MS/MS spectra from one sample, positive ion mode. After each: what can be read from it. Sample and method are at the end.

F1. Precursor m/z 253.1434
155.0702 100 C8H11O3+ (loss of C6H10O)
195.1016 72 C11H15O3+ (loss of C3H6O)
123.0806 68
167.1066 66 C10H15O2+ (loss of C4H6O2)
217.1223 54 C14H17O2+ (loss of 2 H2O)
175.1117 49 C12H15O+ (loss of C2H6O3)
177.0910 48 C11H13O2+ (loss of C3H8O2)
193.1223 45 C12H17O2+ (loss of C2H4O2)
125.0962 44
153.0910 44 C9H13O2+ (loss of C5H8O2)
253.1432 41 C14H21O4+ precursor
99.0445 39 C5H7O2+ (loss of C9H14O2)
109.0651 34 C7H9O+ (loss of C7H12O3)
107.0859 32 C8H11+ (loss of C6H10O4)
97.0652 32 C6H9O+ (loss of C8H12O3)
113.0600 27 C6H9O2+ (loss of C8H12O2)
235.1328 27 C14H19O3+ (loss of H2O)
135.0805 26 C9H11O+ (loss of C5H10O3)
139.0753 23
133.1012 23
111.0807 22 C7H11O+ (loss of C7H10O3)
147.1168 21
109.1015 21 C8H13+ (loss of C6H8O4)
137.0961 19
119.0857 18 C9H11+ (loss of C5H10O4)
121.1014 17
123.0443 17 C7H7O2+ (loss of C7H14O2)
151.1117 16 C10H15O+ (loss of C4H6O3)
95.0860 16 C7H11+ (loss of C7H10O4)
189.1273 15 C13H17O+ (loss of CH2O2 + H2O)
127.0755 13 C7H11O2+ (loss of C7H10O2)
207.1379 13 C13H19O2+ (loss of CH2O2)
93.0704 11 C7H9+ (loss of C7H12O4)
149.0961 11 C10H13O+ (loss of C4H8O3)
137.0597 10 C8H9O2+ (loss of C6H12O2)
157.1011 10 C12H13+ (loss of C2H8O4)
Composition C14H21O4+; not identified further. tR 406 s.

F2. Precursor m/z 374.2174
169.0860 100 C9H13O3+
113.0600 68 C6H9O2+
109.0652 48 C7H9O+
97.0653 27 C6H9O+
123.0807 27
279.1590 22 C16H23O4+ (loss of C2H9NO3)
297.1695 20
111.0808 18 C7H11O+
191.1431 18 C13H19O+ (loss of C5H13NO6)
127.0755 16 C7H11O2+
107.0859 16 C8H11+
101.0601 15 C5H9O2+
261.1486 15 C16H21O3+ (loss of C2H11NO4)
115.0756 14 C6H11O2+
251.1642 14 C15H23O3+ (loss of C3H9NO4)
111.0444 14 C6H7O2+
99.0445 14 C5H7O2+
243.1382 12 C16H19O2+ (loss of C2H13NO5)
121.1014 12
81.0705 12 C6H9+
153.0910 11 C9H13O2+
95.0860 10 C7H11+
151.1118 10 C10H15O+
233.1537 10 C15H21O2+ (loss of C3H11NO5)
147.1168 9
125.0963 9
139.0754 9
135.1169 9
209.1535 9 C13H21O2+ (loss of C5H11NO5)
215.1433 8 C15H19O+ (loss of C3H13NO6)
357.1912 8 C18H29O7+ (loss of NH3)
137.0962 8
85.0654 7 C5H9O+
109.1015 7 C8H13+
173.1324 7 C13H17+
149.0961 7 C10H13O+
Ion C18H32NO7+, likely [M+NH4]+ of C18H28O7; structure open. tR 407 s.

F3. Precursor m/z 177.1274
119.0858 100 C9H11+ (loss of C3H6O)
177.1274 82 C12H17O+ precursor
107.0860 62 C8H11+ (loss of C4H6O)
159.1169 60 C12H15+ (loss of H2O)
121.1015 59
135.1169 35
149.1326 30 C11H17+ (loss of CO)
93.0704 26 C7H9+ (loss of C5H8O)
131.0857 17 C10H11+ (loss of C2H6O)
135.0806 16 C9H11O+ (loss of C3H6)
105.0704 13 C8H9+ (loss of C4H8O)
149.0962 12 C10H13O+ (loss of C2H4)
91.0548 11 C7H7+ (loss of C5H10O)
159.0808 11
144.0935 10 C11H12+•
95.0861 7 C7H11+ (loss of C5H6O)
133.1014 7
79.0549 6 C6H7+ (loss of C6H10O)
117.0702 5 C9H9+ (loss of C3H8O)
121.0652 4
81.0705 4
95.0498 3
109.0652 3
123.0808 3
129.0701 3
149.0238 2
120.9869 2
157.1012 2
83.0497 1
99.0444 1
109.1014 1
Composition C12H17O+; not identified further. tR 407 s.

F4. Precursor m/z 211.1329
151.1117 100 C10H15O+ (loss of C2H4O2)
147.1168 29
193.1223 17 C12H17O2+ (loss of H2O)
119.0857 17 C9H11+ (loss of C3H8O3)
123.1170 15
123.0806 13
107.0859 12 C8H11+ (loss of C4H8O3)
175.1117 12 C12H15O+ (loss of 2 H2O)
123.0443 11 C7H7O2+ (loss of C5H12O)
133.1012 9
165.1274 9 C11H17O+ (loss of CH2O2)
193.0860 8
109.1015 8 C8H13+ (loss of C4H6O3)
211.1322 7 C12H19O3+ precursor
121.1014 6
109.0651 5 C7H9O+ (loss of C5H10O2)
81.0705 5 C6H9+ (loss of C6H10O3)
95.0860 5 C7H11+ (loss of C5H8O3)
115.0756 5 C6H11O2+ (loss of C6H8O)
137.0961 5
97.0652 4 C6H9O+ (loss of C6H10O2)
113.0600 4
105.0702 4
149.1325 3
135.0805 3
157.1011 3
93.0703 3
151.0776 2
179.1065 2
111.0807 2
85.0289 2
153.0909 2
91.0547 2
137.1324 1
135.1168 1
99.0445 1
Composition C12H19O3+; not identified further. tR 407 s.

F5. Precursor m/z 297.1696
135.0805 100 C9H11O+ (loss of C7H14O4)
111.0444 82 C6H7O2+ (loss of C10H18O3)
251.1641 71 C15H23O3+ (loss of CH2O2)
123.0807 69
209.1536 69 C13H21O2+ (loss of C3H4O3)
107.0859 65 C8H11+ (loss of C8H14O5)
109.0652 63 C7H9O+ (loss of C9H16O4)
83.0861 56 C6H11+
139.0754 55
279.1591 53 C16H23O4+ (loss of H2O)
191.1431 48 C13H19O+ (loss of C3H6O4)
261.1486 45 C16H21O3+ (loss of 2 H2O)
135.1169 44
169.0861 43 C9H13O3+ (loss of C7H12O2)
243.1379 43 C16H19O2+ (loss of 3 H2O)
121.1014 41
109.1015 40 C8H13+ (loss of C8H12O5)
233.1535 36 C15H21O2+ (loss of CH2O2 + H2O)
113.0601 36 C6H9O2+ (loss of C10H16O3)
215.1431 35 C15H19O+ (loss of CH6O4)
137.0962 33
95.0860 33 C7H11+
119.0858 33 C9H11+ (loss of C7H14O5)
125.0963 32
97.0653 31 C6H9O+
173.1325 30 C13H17+ (loss of C3H8O5)
153.0910 29 C9H13O2+ (loss of C7H12O3)
133.1013 29
159.1168 28 C12H15+ (loss of C4H10O5)
111.0808 26 C7H11O+ (loss of C9H14O4)
81.0705 26 C6H9+
219.1378 24 C14H19O2+ (loss of C2H6O3)
297.1685 24 C16H25O5+ precursor
165.0911 23 C10H13O2+ (loss of C6H12O3)
127.0755 21 C7H11O2+ (loss of C9H14O3)
179.1067 20 C11H15O2+ (loss of C5H10O3)
Composition C16H25O5+; not identified further. tR 407 s.

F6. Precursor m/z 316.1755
111.0444 100 C6H7O2+
221.1172 69 C13H17O3+ (loss of C2H9NO3)
111.0807 65 C7H11O+
239.1277 60 C13H19O4+ (loss of C2H7NO2)
113.0600 58 C6H9O2+
193.1224 43 C12H17O2+ (loss of C3H9NO4)
109.0652 33 C7H9O+
175.1118 33 C12H15O+ (loss of C3H11NO5)
203.1067 21 C13H15O2+ (loss of C2H11NO4)
299.1487 18
257.1382 17 C13H21O5+ (loss of C2H5NO)
281.1383 13 C15H21O5+ (loss of H2O + NH3)
147.1169 12
97.0653 11 C6H9O+
281.1745 11
155.1066 11 C9H15O2+ (loss of C6H11NO4)
263.1640 10
123.0807 9
245.1537 9
235.1694 9
107.0859 8 C8H11+
109.1015 8 C8H13+
121.1014 8
211.1330 8 C12H19O3+ (loss of C3H7NO3)
81.0705 7 C6H9+
159.1169 7 C12H15+ (loss of C3H11NO6)
137.0961 6
101.0601 6 C5H9O2+
95.0860 6 C7H11+
119.0857 6 C9H11+ (loss of C6H15NO6)
235.1329 5 C14H19O3+ (loss of CH7NO3)
125.0599 5 C7H9O2+ (loss of C8H17NO4)
253.1434 5 C14H21O4+ (loss of CH5NO2)
151.1118 5 C10H15O+ (loss of C5H11NO5)
133.1012 4
153.0910 4 C9H13O2+ (loss of C6H13NO4)
Composition C15H26NO6+; not identified further. tR 408 s.

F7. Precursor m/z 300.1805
139.0753 100
97.0652 31 C6H9O+
283.1538 19 C15H23O5+ (loss of NH3)
265.1433 18 C15H21O4+ (loss of H2O + NH3)
219.1379 12 C14H19O2+ (loss of CH7NO3)
237.1484 10 C14H21O3+ (loss of CH5NO2)
177.1274 10 C12H17O+ (loss of C3H9NO4)
247.1328 9 C15H19O3+ (loss of 2 H2O + NH3)
137.0961 6
121.1014 5
223.1327 5 C13H19O3+ (loss of C2H7NO2)
113.0600 5 C6H9O2+ (loss of C9H17NO3)
111.0807 5 C7H11O+ (loss of C8H15NO4)
109.0651 5 C7H9O+ (loss of C8H17NO4)
159.1168 4 C12H15+ (loss of C3H11NO5)
123.0806 4
169.0859 3
205.1224 3
111.0444 3
107.0859 3
179.1065 3
201.1274 3
109.1015 2
195.1380 2
225.1121 2
119.0857 2
181.0859 2
151.0754 2
229.1224 2
135.1169 2
137.0600 2
173.1325 2
115.0756 2
207.1016 2
95.0860 2
99.0444 2
Ion C15H26NO5+, likely [M+NH4]+ of C15H22O5; structure open. tR 408 s.

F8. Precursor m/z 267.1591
123.0806 100
209.1172 85 C12H17O3+ (loss of C3H6O)
249.1484 72 C15H21O3+ (loss of H2O)
163.1117 66 C11H15O+ (loss of C4H8O3)
113.0600 65 C6H9O2+ (loss of C9H14O2)
109.0651 64 C7H9O+ (loss of C8H14O3)
267.1584 63 C15H23O4+ precursor
121.1014 60
109.1015 54 C8H13+ (loss of C7H10O4)
169.0860 54 C9H13O3+ (loss of C6H10O)
189.1274 53 C13H17O+ (loss of C2H6O3)
231.1379 52 C15H19O2+ (loss of 2 H2O)
203.1431 46 C14H19O+ (loss of CH2O2 + H2O)
137.0961 45
111.0444 44 C6H7O2+ (loss of C9H16O2)
107.0859 43 C8H11+ (loss of C7H12O4)
191.1066 42 C12H15O2+ (loss of C3H8O2)
149.0961 41 C10H13O+ (loss of C5H10O3)
119.0857 40 C9H11+ (loss of C6H12O4)
221.1535 39 C14H21O2+ (loss of CH2O2)
207.1379 38 C13H19O2+ (loss of C2H4O2)
139.0754 38
95.0860 37 C7H11+ (loss of C8H12O4)
151.0753 37 C9H11O2+ (loss of C6H12O2)
133.1012 35
161.1324 35 C12H17+ (loss of C3H6O4)
179.1067 33 C11H15O2+ (loss of C4H8O2)
145.1012 33 C11H13+ (loss of C4H10O4)
147.1168 32
97.0652 28 C6H9O+ (loss of C9H14O3)
111.0808 28 C7H11O+ (loss of C8H12O3)
135.0806 27 C9H11O+ (loss of C6H12O3)
81.0705 26 C6H9+ (loss of C9H14O4)
93.0704 24 C7H9+ (loss of C8H14O4)
125.0962 23
185.1325 22 C14H17+ (loss of CH6O4)
Composition C15H23O4+; not identified further. tR 408 s.

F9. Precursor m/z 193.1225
151.1118 100 C10H15O+ (loss of C2H2O)
193.1225 48 C12H17O2+ precursor
147.1169 40
175.1118 37 C12H15O+ (loss of H2O)
119.0858 33 C9H11+ (loss of C3H6O2)
133.1013 31
107.0859 27 C8H11+ (loss of C4H6O2)
123.1171 20
135.0806 20 C9H11O+ (loss of C3H6O)
123.0807 20
105.0703 20 C8H9+ (loss of C4H8O2)
109.1015 14 C8H13+ (loss of C4H4O2)
121.1015 14
109.0652 11 C7H9O+ (loss of C5H8O)
151.0758 11 C9H11O2+ (loss of C3H6)
93.0704 11 C7H9+ (loss of C5H8O2)
165.1275 10 C11H17O+ (loss of CO)
95.0861 10 C7H11+ (loss of C5H6O2)
157.1013 10 C12H13+ (loss of 2 H2O)
135.1169 9
137.0962 9
175.0759 9
147.0806 9 C10H11O+ (loss of C2H6O)
123.0444 8 C7H7O2+ (loss of C5H10)
81.0705 8 C6H9+ (loss of C6H8O2)
91.0548 8 C7H7+ (loss of C5H10O2)
175.1479 7
95.0496 5 C6H7O+ (loss of C6H10O)
165.0911 5 C10H13O2+ (loss of C2H4)
133.0650 5 C9H9O+ (loss of C3H8O)
99.0446 4
79.0549 4
137.0599 4
160.0886 3
97.0653 3
142.0778 3
Composition C12H17O2+; not identified further. tR 408 s.

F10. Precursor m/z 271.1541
99.0445 100 C5H7O2+ (loss of C9H16O3)
111.0808 60 C7H11O+ (loss of C7H12O4)
97.0653 51 C6H9O+ (loss of C8H14O4)
123.0807 44
193.1225 42 C12H17O2+ (loss of C2H6O3)
107.0859 37 C8H11+ (loss of C6H12O5)
113.0601 36 C6H9O2+ (loss of C8H14O3)
133.1013 34
221.1172 33 C13H17O3+ (loss of CH6O2)
95.0860 32 C7H11+ (loss of C7H12O5)
175.1119 32 C12H15O+ (loss of C2H8O4)
179.1067 30 C11H15O2+ (loss of C3H8O3)
137.0962 29
115.0757 28 C6H11O2+ (loss of C8H12O3)
119.0858 27 C9H11+ (loss of C5H12O5)
121.1014 26
93.0704 25 C7H9+ (loss of C7H14O5)
147.1169 24
235.1692 22
109.1015 22 C8H13+ (loss of C6H10O5)
135.0805 21 C9H11O+ (loss of C5H12O4)
95.0497 20 C6H7O+ (loss of C8H16O4)
153.0910 20 C9H13O2+ (loss of C5H10O3)
207.1381 19 C13H19O2+ (loss of CH2O2 + H2O)
109.0652 19 C7H9O+ (loss of C7H14O4)
235.1326 17 C14H19O3+ (loss of 2 H2O)
151.1118 17 C10H15O+ (loss of C4H8O4)
101.0601 17 C5H9O2+ (loss of C9H14O3)
123.1170 17
125.0963 16
139.0754 15
81.0705 15 C6H9+ (loss of C8H14O5)
99.0809 14 C6H11O+ (loss of C8H12O4)
105.0703 13 C8H9+ (loss of C6H14O5)
203.1066 13 C13H15O2+ (loss of CH8O3)
85.0290 12 C4H5O2+ (loss of C10H18O3)
Ion C14H23O5+, likely [M+H]+ of C14H22O5; structure open. tR 409 s.

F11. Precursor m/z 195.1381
137.0962 100
121.1015 75
153.0911 46 C9H13O2+ (loss of C3H6)
195.1381 32 C12H19O2+ precursor
177.1275 32 C12H17O+ (loss of H2O)
135.1170 29
107.0859 26 C8H11+ (loss of C4H8O2)
111.0808 23 C7H11O+ (loss of C5H8O)
149.1326 22 C11H17+ (loss of CH2O2)
119.0858 22 C9H11+ (loss of C3H8O2)
93.0704 20 C7H9+ (loss of C5H10O2)
109.1016 15 C8H13+ (loss of C4H6O2)
159.1169 13 C12H15+ (loss of 2 H2O)
135.0807 11 C9H11O+ (loss of C3H8O)
152.0833 11 C9H12O2+•
95.0861 10 C7H11+ (loss of C5H8O2)
85.0654 9 C5H9O+ (loss of C7H10O)
95.0496 8 C6H7O+ (loss of C6H12O)
81.0705 6 C6H9+ (loss of C6H10O2)
177.0918 5
153.1273 5 C10H17O+ (loss of C2H2O)
149.0963 4 C10H13O+ (loss of C2H6O)
91.0548 4 C7H7+ (loss of C5H12O2)
105.0703 4 C8H9+ (loss of C4H10O2)
111.0446 4
163.0390 4
109.0652 4
79.0548 4
125.0963 4
121.0653 3
83.0861 3
137.1320 3
123.0807 3
97.0653 2
133.1015 2
131.0856 2
Composition C12H19O2+; not identified further. tR 409 s.

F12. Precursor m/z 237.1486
179.1066 100 C11H15O2+ (loss of C3H6O)
123.0807 62
137.0961 51
159.1169 41 C12H15+ (loss of C2H6O3)
177.1274 28 C12H17O+ (loss of C2H4O2)
219.1379 27 C14H19O2+ (loss of H2O)
237.1482 25 C14H21O3+ precursor
95.0860 23 C7H11+ (loss of C7H10O3)
109.1015 19 C8H13+ (loss of C6H8O3)
121.1014 18
191.1431 18 C13H19O+ (loss of CH2O2)
135.1169 18
119.0858 17 C9H11+ (loss of C5H10O3)
107.0859 16 C8H11+ (loss of C6H10O3)
161.0961 15 C11H13O+ (loss of C3H8O2)
173.1325 15 C13H17+ (loss of CH2O2 + H2O)
201.1274 13 C14H17O+ (loss of 2 H2O)
133.1013 12
81.0705 11 C6H9+ (loss of C8H12O3)
109.0651 11 C7H9O+ (loss of C7H12O2)
113.0600 10 C6H9O2+ (loss of C8H12O)
93.0704 9 C7H9+ (loss of C7H12O3)
121.0650 9 C8H9O+ (loss of C6H12O2)
131.0856 9 C10H11+ (loss of C4H10O3)
139.0755 9
177.0914 8
111.0807 8 C7H11O+ (loss of C7H10O2)
145.1012 7 C11H13+ (loss of C3H8O3)
149.0962 7 C10H13O+ (loss of C4H8O2)
135.0806 7 C9H11O+ (loss of C5H10O2)
97.0652 7 C6H9O+ (loss of C8H12O2)
105.0703 7 C8H9+ (loss of C6H12O3)
205.1223 7
163.1118 6 C11H15O+ (loss of C3H6O2)
191.1067 6 C12H15O2+ (loss of C2H6O)
149.1326 6 C11H17+ (loss of C3H4O3)
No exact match. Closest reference: Dihydroartemisinin, CC1CCC2C(C)C(O)OC3OC4(C)CCC1C32OO4 ([M+H-2H2O]+ 249.1485), shifted by -12.0000 (-C). (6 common, 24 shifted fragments) Ion formula C14H21O3+. The formula is firmer than the structure. tR 409 s.

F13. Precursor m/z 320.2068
99.0445 100 C5H7O2+
123.0807 77
97.0653 67 C6H9O+
113.0601 51 C6H9O2+
85.0654 39 C5H9O+
101.0602 37 C5H9O2+
95.0861 27 C7H11+
139.0755 15
111.0808 15 C7H11O+
115.0757 14 C6H11O2+
125.0963 11
93.0704 11 C7H9+
99.0809 11 C6H11O+
121.1014 10
109.1015 9 C8H13+
107.0859 9 C8H11+
137.0962 8
95.0497 8 C6H7O+
79.0549 8 C6H7+
171.1019 7 C9H15O3+ (loss of C6H15NO3)
81.0705 7 C6H9+
303.1811 7 C15H27O6+ (loss of NH3)
111.0444 7 C6H7O2+
109.0651 6 C7H9O+
249.1486 6 C15H21O3+ (loss of H9NO3)
131.0705 5 C6H11O3+ (loss of C9H19NO3)
119.0858 5 C9H11+
141.0911 5 C8H13O2+ (loss of C7H17NO4)
153.0910 5 C9H13O2+ (loss of C6H17NO4)
221.1533 5 C14H21O2+ (loss of CH9NO4)
123.1169 4
133.1013 4
149.0962 4 C10H13O+ (loss of C5H17NO5)
129.0911 4
83.0861 4
139.1116 4
Composition C15H30NO6+; not identified further. tR 409 s.

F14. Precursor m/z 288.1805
99.0445 100 C5H7O2+ (loss of C9H19NO3)
111.0808 71 C7H11O+ (loss of C7H15NO4)
97.0653 35 C6H9O+ (loss of C8H17NO4)
113.0600 28 C6H9O2+ (loss of C8H17NO3)
179.1067 26 C11H15O2+ (loss of C3H11NO3)
123.0806 20
153.0910 19 C9H13O2+ (loss of C5H13NO3)
157.0860 17 C8H13O3+ (loss of C6H13NO2)
193.1223 16 C12H17O2+ (loss of C2H9NO3)
221.1172 15 C13H17O3+ (loss of CH9NO2)
101.0601 14 C5H9O2+ (loss of C9H17NO3)
95.0860 13 C7H11+ (loss of C7H15NO5)
115.0756 13 C6H11O2+ (loss of C8H15NO3)
271.1540 11 C14H23O5+ (loss of NH3)
93.0704 11 C7H9+ (loss of C7H17NO5)
211.1329 10 C12H19O3+ (loss of C2H7NO2)
125.0962 9
175.1118 9 C12H15O+ (loss of C2H11NO4)
107.0859 9 C8H11+ (loss of C6H15NO5)
253.1430 8
137.0961 7
109.1015 7 C8H13+ (loss of C6H13NO5)
139.0754 7
147.1168 7
151.1118 7 C10H15O+ (loss of C4H11NO4)
133.1013 7
85.0654 6 C5H9O+
85.0290 6 C4H5O2+
83.0497 6 C5H7O+
213.1122 6 C11H17O4+ (loss of C3H9NO)
239.1279 6 C13H19O4+ (loss of CH7NO)
119.0858 6 C9H11+ (loss of C5H15NO5)
95.0496 6 C6H7O+ (loss of C8H19NO4)
235.1325 5
109.0651 5 C7H9O+ (loss of C7H17NO4)
207.1380 5 C13H19O2+ (loss of CH7NO3)
Composition C14H26NO5+; not identified further. tR 410 s.

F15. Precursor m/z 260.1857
85.0654 100 C5H9O+ (loss of C8H17NO3)
107.0859 34 C8H11+ (loss of C5H15NO4)
111.0807 29 C7H11O+ (loss of C6H15NO3)
125.0963 26
129.0911 26 C7H13O2+ (loss of C6H13NO2)
101.0601 20 C5H9O2+ (loss of C8H17NO2)
97.0652 11 C6H9O+ (loss of C7H17NO3)
183.1380 11 C11H19O2+ (loss of C2H7NO2)
83.0861 10 C6H11+ (loss of C7H15NO4)
147.1168 8
243.1591 8 C13H23O4+ (loss of NH3)
99.0445 7 C5H7O2+ (loss of C8H19NO2)
81.0705 7 C6H9+ (loss of C7H17NO4)
109.1015 7 C8H13+ (loss of C5H13NO4)
133.1012 6
97.1016 5 C7H13+ (loss of C6H13NO4)
123.1170 5
121.1014 5
123.0807 4
95.0860 4 C7H11+ (loss of C6H15NO4)
201.1484 4
165.1274 4
225.1486 4
93.0704 4
109.0651 4
79.0548 3
209.1536 3
99.0808 3
119.0857 3
105.0703 3
83.0498 3
207.1383 3
113.0600 2
137.1326 2
141.0910 2
179.1430 2
Composition C13H26NO4+; not identified further. tR 410 s.

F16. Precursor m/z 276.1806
181.1223 100 C11H17O2+ (loss of C2H9NO3)
227.1277 81 C12H19O4+ (loss of CH7NO)
191.1066 72 C12H15O2+ (loss of CH11NO3)
163.1117 59 C11H15O+ (loss of C2H11NO4)
183.1016 41 C10H15O3+ (loss of C3H11NO2)
209.1172 39 C12H17O3+ (loss of CH9NO2)
169.0860 35
195.1380 30 C12H19O2+ (loss of CH7NO3)
139.1118 27 C9H15O+ (loss of C4H11NO4)
135.1169 25
121.1014 21
145.1012 21 C11H13+ (loss of C2H13NO5)
199.1329 21 C11H19O3+ (loss of C2H7NO2)
171.1379 18 C10H19O2+ (loss of C3H7NO3)
259.1541 17 C13H23O5+ (loss of NH3)
241.1434 15 C13H21O4+ (loss of H2O + NH3)
213.1485 15 C12H21O3+ (loss of CH5NO2)
109.1015 13 C8H13+ (loss of C5H13NO5)
195.1743 13
123.0806 13
95.0860 12 C7H11+ (loss of C6H15NO5)
97.0652 12 C6H9O+ (loss of C7H17NO4)
223.1329 11 C13H19O3+ (loss of 2 H2O + NH3)
113.0964 9 C7H13O+ (loss of C6H13NO4)
155.1067 9 C9H15O2+ (loss of C4H11NO3)
245.1382 9 C12H21O5+ (loss of CH5N)
107.0859 9 C8H11+ (loss of C5H15NO5)
115.0756 8 C6H11O2+ (loss of C7H15NO3)
111.1171 7 C8H15+ (loss of C5H11NO5)
153.1273 7 C10H17O+ (loss of C3H9NO4)
111.0443 7 C6H7O2+ (loss of C7H19NO3)
123.1170 6
177.1640 6
137.1325 6 C10H17+ (loss of C3H9NO5)
113.0600 6 C6H9O2+ (loss of C7H17NO3)
141.0910 6 C8H13O2+ (loss of C5H13NO3)
Ion C13H26NO5+, likely [M+NH4]+ of C13H22O5; structure open. tR 411 s.

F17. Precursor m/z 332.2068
139.0753 100
237.1484 47 C14H21O3+ (loss of C2H9NO3)
97.0652 41 C6H9O+
177.1274 38 C12H17O+ (loss of C4H13NO5)
219.1379 37 C14H19O2+ (loss of C2H11NO4)
183.1017 31 C10H15O3+ (loss of C6H15NO3)
283.1537 30
265.1432 28
113.0600 27 C6H9O2+
123.0806 27
137.0961 27
169.0858 22 C9H13O3+ (loss of C7H17NO3)
159.1167 21 C12H15+ (loss of C4H15NO6)
95.0860 20 C7H11+
205.1223 20 C13H17O2+ (loss of C3H13NO4)
109.0651 20 C7H9O+
247.1328 19 C15H19O3+ (loss of CH11NO3)
99.0445 19 C5H7O2+
261.1486 18 C16H21O3+ (loss of H9NO3)
109.1015 18 C8H13+
233.1535 18 C15H21O2+ (loss of CH9NO4)
111.0807 17 C7H11O+
248.1314 17
107.0858 17 C8H11+
279.1593 17 C16H23O4+ (loss of 2 H2O + NH3)
121.1014 17
201.1273 15 C14H17O+ (loss of C2H13NO5)
101.0601 15 C5H9O2+
179.1066 14 C11H15O2+ (loss of C5H15NO4)
99.0809 14 C6H11O+
127.0754 14 C7H11O2+
111.0443 13 C6H7O2+
119.0857 13 C9H11+
255.1587 13
135.1169 13
85.0653 12 C5H9O+
Ion C16H30NO6+, likely [M+NH4]+ of C16H26O6; structure open. tR 411 s.

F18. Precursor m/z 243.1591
85.0654 100 C5H9O+ (loss of C8H14O3)
107.0859 39 C8H11+ (loss of C5H12O4)
111.0808 24 C7H11O+ (loss of C6H12O3)
97.0653 21 C6H9O+ (loss of C7H14O3)
121.1014 20
123.1170 19
125.0963 17
101.0601 16 C5H9O2+ (loss of C8H14O2)
207.1381 16 C13H19O2+ (loss of 2 H2O)
81.0705 15 C6H9+ (loss of C7H14O4)
179.1431 15 C12H19O+ (loss of CH2O2 + H2O)
165.1275 14 C11H17O+ (loss of C2H6O3)
133.1012 14
95.0860 14 C7H11+ (loss of C6H12O4)
129.0911 14 C7H13O2+ (loss of C6H10O2)
161.1325 13 C12H17+ (loss of CH6O4)
109.0651 13 C7H9O+ (loss of C6H14O3)
83.0861 13 C6H11+ (loss of C7H12O4)
109.1015 12 C8H13+ (loss of C5H10O4)
119.0858 12 C9H11+ (loss of C4H12O4)
123.0807 11
147.1169 10
167.1067 9 C10H15O2+ (loss of C3H8O2)
93.0704 9 C7H9+ (loss of C6H14O4)
99.0445 8 C5H7O2+ (loss of C8H16O2)
185.1176 8 C10H17O3+ (loss of C3H6O)
127.0755 8 C7H11O2+ (loss of C6H12O2)
105.0703 7 C8H9+ (loss of C5H14O4)
137.0962 7
179.1069 7 C11H15O2+ (loss of C2H8O2)
79.0549 7 C6H7+ (loss of C7H16O4)
151.0754 7
183.1380 7 C11H19O2+ (loss of C2H4O2)
137.1326 7 C10H17+ (loss of C3H6O4)
182.1257 6
151.1117 5 C10H15O+ (loss of C3H8O3)
Ion C13H23O4+, likely [M+H]+ of C13H22O4; structure open. tR 412 s.

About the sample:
Source given for the study: environmental samples
Acquired on: Q Exactive
Material: seawater dissolved organic matter
Setting: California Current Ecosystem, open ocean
Extract: solid-phase extraction, PPL cartridge
Project: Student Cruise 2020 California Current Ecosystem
Tags: DOM, Ocean, CCE
Repository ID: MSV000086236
